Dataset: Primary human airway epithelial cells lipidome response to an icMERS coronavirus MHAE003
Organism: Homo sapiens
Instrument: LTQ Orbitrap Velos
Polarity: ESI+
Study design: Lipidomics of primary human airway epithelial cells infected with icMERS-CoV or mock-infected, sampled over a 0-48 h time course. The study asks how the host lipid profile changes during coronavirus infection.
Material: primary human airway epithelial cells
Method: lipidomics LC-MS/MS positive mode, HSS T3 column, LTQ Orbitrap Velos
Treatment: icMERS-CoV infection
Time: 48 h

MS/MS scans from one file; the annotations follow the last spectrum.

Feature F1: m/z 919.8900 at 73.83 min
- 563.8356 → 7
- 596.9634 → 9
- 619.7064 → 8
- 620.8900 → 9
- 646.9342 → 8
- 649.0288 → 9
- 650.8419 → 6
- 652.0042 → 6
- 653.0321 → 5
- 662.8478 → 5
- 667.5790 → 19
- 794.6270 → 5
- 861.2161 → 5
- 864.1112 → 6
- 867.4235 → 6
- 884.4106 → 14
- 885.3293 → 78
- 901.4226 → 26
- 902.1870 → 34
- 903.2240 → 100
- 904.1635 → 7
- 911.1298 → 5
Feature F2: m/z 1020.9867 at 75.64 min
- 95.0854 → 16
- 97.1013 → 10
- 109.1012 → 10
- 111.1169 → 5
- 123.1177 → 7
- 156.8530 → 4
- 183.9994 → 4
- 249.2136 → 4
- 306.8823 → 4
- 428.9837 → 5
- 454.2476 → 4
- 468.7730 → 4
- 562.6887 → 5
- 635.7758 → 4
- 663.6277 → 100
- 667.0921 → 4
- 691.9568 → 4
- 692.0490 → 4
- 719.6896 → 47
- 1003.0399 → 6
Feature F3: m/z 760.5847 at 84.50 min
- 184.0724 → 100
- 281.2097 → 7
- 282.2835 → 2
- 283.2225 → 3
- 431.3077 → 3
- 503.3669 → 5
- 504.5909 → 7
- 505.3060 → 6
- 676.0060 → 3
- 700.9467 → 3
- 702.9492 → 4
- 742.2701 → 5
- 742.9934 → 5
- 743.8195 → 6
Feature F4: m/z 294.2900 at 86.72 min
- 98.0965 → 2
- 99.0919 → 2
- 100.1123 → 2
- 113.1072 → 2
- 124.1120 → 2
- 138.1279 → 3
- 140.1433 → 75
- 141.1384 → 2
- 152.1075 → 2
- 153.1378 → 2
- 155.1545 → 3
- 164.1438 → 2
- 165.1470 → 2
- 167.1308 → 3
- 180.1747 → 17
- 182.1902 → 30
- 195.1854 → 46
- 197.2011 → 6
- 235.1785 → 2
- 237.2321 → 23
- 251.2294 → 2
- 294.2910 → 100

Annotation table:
F1 (919.8900): No annotation.
F2 (1020.9867): [M+NH4]+ of TG 62:0, C65H126O6 (rule-based lipid annotation). Only the total of carbons and double bonds is known.
Peak assignments: m/z 95.0854 C7H11+; m/z 97.1013 C7H13+; m/z 109.1012 C8H13+; m/z 111.1169 C8H15+; m/z 123.1177 C9H15+; m/z 663.6277 C43H83O4+; m/z 719.6896 C47H91O4+
F3 (760.5847): Level 3: PC 34:1 | C42H82NO8P | [M+H]+.
Peak assignments: m/z 184.0724 C5H15NO4P+; m/z 281.2097 C17H29O3+
F4 (294.2900): Likely formula C18H35N3 ([M+H]+, ion C18H36N3+).
Peak assignments: m/z 140.1433 C9H18N+; m/z 180.1747 C12H22N+; m/z 182.1902 C12H24N+; m/z 195.1854 C12H23N2+; m/z 197.2011 C12H25N2+; m/z 237.2321 C15H29N2+; m/z 294.2910 C18H36N3+ (precursor)
